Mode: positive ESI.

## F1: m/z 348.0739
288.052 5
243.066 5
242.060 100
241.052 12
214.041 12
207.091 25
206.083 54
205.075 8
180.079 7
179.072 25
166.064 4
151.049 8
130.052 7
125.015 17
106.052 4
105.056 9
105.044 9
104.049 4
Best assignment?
Likely formula C16H14ClN3O4 ([M+H]+, ion C16H15ClN3O4+). RT = 12.6 min.
Fragment ions: 104.049 C7H6N+; 105.044 C6H5N2+; 125.015 C7H6Cl+; 151.049 C7H7N2O2+ (loss of C9H8ClNO2); 205.075 C14H9N2+ (loss of C2H6ClNO4); 207.091 C14H11N2+ (loss of C2H4ClNO4); 241.052 C14H10ClN2+ (loss of C2H5NO4); 288.052 C14H11ClN3O2+ (loss of C2H4O2)

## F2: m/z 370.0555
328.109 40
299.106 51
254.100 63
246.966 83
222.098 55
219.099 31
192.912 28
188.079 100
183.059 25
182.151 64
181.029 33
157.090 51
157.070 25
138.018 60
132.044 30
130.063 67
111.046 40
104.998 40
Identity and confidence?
Likely formula C16H14ClN3O4 ([M+Na]+, ion C16H14ClN3NaO4+). Another ion of the same compound would help confirm this. RT = 12.6 min.
Fragment ions: 132.044 C8H6NO+; 138.018 C6H4NO3+; 188.079 C8H11N3NaO+ (loss of C8H3ClO3); 222.098 C12H13N3Na+ (loss of C4HClO4)

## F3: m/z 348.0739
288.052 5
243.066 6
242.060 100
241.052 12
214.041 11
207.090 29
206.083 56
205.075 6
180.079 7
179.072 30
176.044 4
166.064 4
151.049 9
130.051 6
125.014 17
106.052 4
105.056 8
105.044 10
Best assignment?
Likely formula C16H14ClN3O4 ([M+H]+, ion C16H15ClN3O4+). Likely class: Benzene and substituted derivatives. RT = 12.7 min.
Fragment ions: 105.044 C6H5N2+; 105.056 C4H9O3+; 125.014 C7H6Cl+; 151.049 C7H7N2O2+ (loss of C9H8ClNO2); 176.044 C8H6N3O2+ (loss of C8H9ClO2); 205.075 C14H9N2+ (loss of C2H6ClNO4); 207.090 C14H11N2+ (loss of C2H4ClNO4); 241.052 C14H10ClN2+ (loss of C2H5NO4); 288.052 C14H11ClN3O2+ (loss of C2H4O2)

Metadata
Study organism: Environmental
MS platform: Agilent 6545 LC/Q-TOF
Treatment: Clonazepam
Medium: GAM medium
Dataset: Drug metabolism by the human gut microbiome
Keywords: Human microbiome, drug metabolism
Accession: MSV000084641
